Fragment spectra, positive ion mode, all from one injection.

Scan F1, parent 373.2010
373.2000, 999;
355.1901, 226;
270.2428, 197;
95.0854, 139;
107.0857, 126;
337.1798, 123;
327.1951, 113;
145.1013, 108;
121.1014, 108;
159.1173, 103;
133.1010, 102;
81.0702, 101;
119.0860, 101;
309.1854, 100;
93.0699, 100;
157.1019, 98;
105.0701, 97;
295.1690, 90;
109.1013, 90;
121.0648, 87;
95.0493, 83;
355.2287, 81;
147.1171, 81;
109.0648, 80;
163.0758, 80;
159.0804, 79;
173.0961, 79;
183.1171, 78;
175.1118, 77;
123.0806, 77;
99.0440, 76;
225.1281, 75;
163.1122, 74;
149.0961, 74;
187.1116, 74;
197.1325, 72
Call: Ion formula C22H29O5+; adduct and structure open. It comes off at 518 s.
Peaks: 81.0702: C6H9+; 93.0699: C7H9+; 95.0493: C6H7O+; 95.0854: C7H11+; 99.0440: C5H7O2+; 105.0701: C8H9+; 107.0857: C8H11+; 109.0648: C7H9O+; 109.1013: C8H13+; 119.0860: C9H11+; 121.0648: C8H9O+; 123.0806: C8H11O+; 147.1171: C11H15+; 149.0961: C10H13O+; 157.1019: C12H13+; 159.0804: C11H11O+; 159.1173: C12H15+; 163.0758: C10H11O2+; 163.1122: C11H15O+; 173.0961: C12H13O+; 175.1118: C12H15O+ (loss of C10H14O4); 183.1171: C14H15+ (loss of C8H14O5); 187.1116: C13H15O+ (loss of C9H14O4); 197.1325: C15H17+ (loss of C7H12O5); 225.1281: C16H17O+ (loss of C6H12O4); 295.1690: C20H23O2+ (loss of C2H6O3); 309.1854: C21H25O2+ (loss of CH2O2 + H2O); 327.1951: C21H27O3+ (loss of CH2O2); 337.1798: C22H25O3+ (loss of 2 H2O); 355.1901: C22H27O4+ (loss of H2O); 373.2000: C22H29O5+ (precursor)

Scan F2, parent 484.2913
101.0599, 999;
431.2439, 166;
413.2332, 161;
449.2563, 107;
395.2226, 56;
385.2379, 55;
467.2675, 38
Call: Likely formula C25H38O8 ([M+NH4]+, ion C25H42NO8+). It comes off at 521 s.
Peaks: 101.0599: C5H9O2+; 385.2379: C24H33O4+ (loss of CH9NO4); 395.2226: C25H31O4+ (loss of H11NO4); 413.2332: C25H33O5+ (loss of H9NO3); 431.2439: C25H35O6+ (loss of 2 H2O + NH3)

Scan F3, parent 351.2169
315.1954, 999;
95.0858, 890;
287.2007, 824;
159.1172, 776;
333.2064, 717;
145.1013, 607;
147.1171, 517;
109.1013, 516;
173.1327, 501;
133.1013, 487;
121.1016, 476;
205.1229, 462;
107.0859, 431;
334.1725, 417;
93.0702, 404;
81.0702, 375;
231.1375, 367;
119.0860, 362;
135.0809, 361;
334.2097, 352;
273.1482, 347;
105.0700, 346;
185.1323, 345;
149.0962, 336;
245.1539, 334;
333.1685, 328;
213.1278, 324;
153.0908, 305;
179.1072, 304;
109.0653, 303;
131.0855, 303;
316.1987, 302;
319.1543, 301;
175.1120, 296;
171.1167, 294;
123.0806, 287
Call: Ion formula C20H31O5+; adduct and structure open. It comes off at 521 s.
Peaks: 81.0702: C6H9+; 93.0702: C7H9+; 95.0858: C7H11+; 105.0700: C8H9+; 107.0859: C8H11+; 109.0653: C7H9O+; 109.1013: C8H13+; 119.0860: C9H11+; 123.0806: C8H11O+; 131.0855: C10H11+; 135.0809: C9H11O+; 147.1171: C11H15+; 149.0962: C10H13O+; 153.0908: C9H13O2+ (loss of C11H18O3); 159.1172: C12H15+ (loss of C8H16O5); 171.1167: C13H15+ (loss of C7H16O5); 173.1327: C13H17+ (loss of C7H14O5); 175.1120: C12H15O+ (loss of C8H16O4); 179.1072: C11H15O2+ (loss of C9H16O3); 185.1323: C14H17+ (loss of C6H14O5); 205.1229: C13H17O2+ (loss of C7H14O3); 231.1375: C15H19O2+ (loss of C5H12O3); 245.1539: C16H21O2+ (loss of C4H10O3); 273.1482: C17H21O3+ (loss of C3H10O2); 287.2007: C19H27O2+ (loss of CH2O2 + H2O); 315.1954: C20H27O3+ (loss of 2 H2O); 333.2064: C20H29O4+ (loss of H2O)

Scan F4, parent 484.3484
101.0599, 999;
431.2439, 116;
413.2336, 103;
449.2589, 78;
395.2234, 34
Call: Likely formula C23H46O9 ([M+NH4]+, ion C23H50NO9+). It comes off at 521 s.
Peaks: 101.0599: C5H9O2+

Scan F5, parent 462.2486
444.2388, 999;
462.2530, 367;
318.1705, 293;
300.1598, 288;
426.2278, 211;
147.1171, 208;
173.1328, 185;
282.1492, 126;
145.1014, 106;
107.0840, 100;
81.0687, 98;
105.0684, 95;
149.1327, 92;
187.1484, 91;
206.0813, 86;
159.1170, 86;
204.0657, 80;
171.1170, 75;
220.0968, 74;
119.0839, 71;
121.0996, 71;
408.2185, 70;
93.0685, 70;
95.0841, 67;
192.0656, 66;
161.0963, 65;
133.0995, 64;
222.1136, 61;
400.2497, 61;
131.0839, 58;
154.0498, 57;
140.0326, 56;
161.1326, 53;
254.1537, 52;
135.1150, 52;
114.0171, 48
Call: Likely formula C25H35NO7 ([M+H]+, ion C25H36NO7+). It comes off at 524 s.
Peaks: 147.1171: C11H15+; 149.1327: C11H17+; 154.0498: C7H8NO3+; 159.1170: C12H15+; 161.0963: C11H13O+; 161.1326: C12H17+; 171.1170: C13H15+; 173.1328: C13H17+; 187.1484: C14H19+; 192.0656: C10H10NO3+; 204.0657: C11H10NO3+; 206.0813: C11H12NO3+; 220.0968: C12H14NO3+; 222.1136: C12H16NO3+; 254.1537: C17H20NO+; 282.1492: C18H20NO2+ (loss of C7H16O5); 300.1598: C18H22NO3+ (loss of C7H14O4); 318.1705: C18H24NO4+ (loss of C7H12O3); 400.2497: C24H34NO4+ (loss of CH2O3); 408.2185: C25H30NO4+ (loss of 3 H2O); 426.2278: C25H32NO5+ (loss of 2 H2O); 444.2388: C25H34NO6+ (loss of H2O); 462.2530: C25H36NO7+ (precursor)

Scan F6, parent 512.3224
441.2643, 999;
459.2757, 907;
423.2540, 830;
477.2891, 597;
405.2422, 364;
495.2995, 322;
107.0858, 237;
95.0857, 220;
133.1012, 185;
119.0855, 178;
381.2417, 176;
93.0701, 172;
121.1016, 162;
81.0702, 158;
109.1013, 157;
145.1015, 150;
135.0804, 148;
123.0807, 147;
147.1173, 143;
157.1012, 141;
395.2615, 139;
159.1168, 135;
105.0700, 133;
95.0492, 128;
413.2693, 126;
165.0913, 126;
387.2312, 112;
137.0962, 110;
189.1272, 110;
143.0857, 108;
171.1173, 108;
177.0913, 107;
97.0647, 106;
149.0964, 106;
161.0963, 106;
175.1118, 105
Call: Likely formula C27H42O8 ([M+NH4]+, ion C27H46NO8+). It comes off at 524 s.
Peaks: 81.0702: C6H9+; 93.0701: C7H9+; 95.0492: C6H7O+; 95.0857: C7H11+; 97.0647: C6H9O+; 105.0700: C8H9+; 107.0858: C8H11+; 109.1013: C8H13+; 119.0855: C9H11+; 123.0807: C8H11O+; 135.0804: C9H11O+; 137.0962: C9H13O+; 143.0857: C11H11+; 147.1173: C11H15+; 149.0964: C10H13O+; 157.1012: C12H13+; 159.1168: C12H15+; 161.0963: C11H13O+; 165.0913: C10H13O2+; 171.1173: C13H15+; 175.1118: C12H15O+; 177.0913: C11H13O2+; 189.1272: C13H17O+; 381.2417: C25H33O3+ (loss of C2H13NO5); 413.2693: C26H37O4+ (loss of CH9NO4); 423.2540: C27H35O4+ (loss of H11NO4); 441.2643: C27H37O5+ (loss of H9NO3); 459.2757: C27H39O6+ (loss of 2 H2O + NH3)

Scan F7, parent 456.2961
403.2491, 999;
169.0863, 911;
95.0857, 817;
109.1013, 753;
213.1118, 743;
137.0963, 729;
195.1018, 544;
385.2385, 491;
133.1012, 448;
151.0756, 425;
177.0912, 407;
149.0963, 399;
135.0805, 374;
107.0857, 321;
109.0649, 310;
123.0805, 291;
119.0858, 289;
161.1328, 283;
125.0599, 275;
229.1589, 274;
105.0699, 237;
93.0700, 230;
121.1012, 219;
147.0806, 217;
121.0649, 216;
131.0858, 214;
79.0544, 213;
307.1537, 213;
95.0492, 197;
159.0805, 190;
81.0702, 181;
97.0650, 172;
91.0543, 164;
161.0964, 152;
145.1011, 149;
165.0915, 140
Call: Likely formula C24H38O7 ([M+NH4]+, ion C24H42NO7+). It comes off at 525 s.
Peaks: 79.0544: C6H7+; 81.0702: C6H9+; 91.0543: C7H7+; 93.0700: C7H9+; 95.0492: C6H7O+; 95.0857: C7H11+; 97.0650: C6H9O+; 105.0699: C8H9+; 107.0857: C8H11+; 109.0649: C7H9O+; 109.1013: C8H13+; 119.0858: C9H11+; 121.0649: C8H9O+; 123.0805: C8H11O+; 125.0599: C7H9O2+; 131.0858: C10H11+; 135.0805: C9H11O+; 137.0963: C9H13O+; 147.0806: C10H11O+; 149.0963: C10H13O+; 151.0756: C9H11O2+; 159.0805: C11H11O+; 161.0964: C11H13O+; 161.1328: C12H17+; 165.0915: C10H13O2+; 169.0863: C9H13O3+; 177.0912: C11H13O2+; 195.1018: C11H15O3+; 213.1118: C11H17O4+; 229.1589: C16H21O+; 385.2385: C24H33O4+ (loss of H9NO3); 403.2491: C24H35O5+ (loss of 2 H2O + NH3)

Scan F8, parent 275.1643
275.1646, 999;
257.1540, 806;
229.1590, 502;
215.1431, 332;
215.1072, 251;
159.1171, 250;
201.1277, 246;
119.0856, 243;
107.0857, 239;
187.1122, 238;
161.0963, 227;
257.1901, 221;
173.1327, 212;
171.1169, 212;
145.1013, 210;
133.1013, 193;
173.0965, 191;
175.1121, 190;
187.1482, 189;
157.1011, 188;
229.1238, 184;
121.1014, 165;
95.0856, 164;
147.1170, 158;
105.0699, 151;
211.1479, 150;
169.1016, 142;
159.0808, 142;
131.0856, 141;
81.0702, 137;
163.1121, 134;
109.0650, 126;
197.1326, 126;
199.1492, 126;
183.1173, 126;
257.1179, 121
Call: Ion formula C17H23O3+; adduct and structure open. It comes off at 528 s.
Peaks: 81.0702: C6H9+ (loss of C11H14O3); 95.0856: C7H11+ (loss of C10H12O3); 105.0699: C8H9+ (loss of C9H14O3); 107.0857: C8H11+ (loss of C9H12O3); 109.0650: C7H9O+ (loss of C10H14O2); 119.0856: C9H11+ (loss of C8H12O3); 131.0856: C10H11+ (loss of C7H12O3); 147.1170: C11H15+ (loss of C6H8O3); 157.1011: C12H13+ (loss of C5H10O3); 159.0808: C11H11O+ (loss of C6H12O2); 159.1171: C12H15+ (loss of C5H8O3); 161.0963: C11H13O+ (loss of C6H10O2); 163.1121: C11H15O+ (loss of C6H8O2); 169.1016: C13H13+ (loss of C4H10O3); 171.1169: C13H15+ (loss of C4H8O3); 173.0965: C12H13O+ (loss of C5H10O2); 173.1327: C13H17+ (loss of C4H6O3); 175.1121: C12H15O+ (loss of C5H8O2); 183.1173: C14H15+ (loss of C3H8O3); 187.1122: C13H15O+ (loss of C4H8O2); 187.1482: C14H19+ (loss of C3H4O3); 197.1326: C15H17+ (loss of C2H6O3); 199.1492: C15H19+ (loss of C2H4O3); 201.1277: C14H17O+ (loss of C3H6O2); 211.1479: C16H19+ (loss of CH2O2 + H2O); 215.1072: C14H15O2+ (loss of C3H8O); 215.1431: C15H19O+ (loss of C2H4O2); 229.1590: C16H21O+ (loss of CH2O2); 257.1540: C17H21O2+ (loss of H2O); 275.1646: C17H23O3+ (precursor)

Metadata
Source given for the study: Ocean Environmental Samples
Acquired on: Q Exactive
Sample: method: Q Exactive
Title: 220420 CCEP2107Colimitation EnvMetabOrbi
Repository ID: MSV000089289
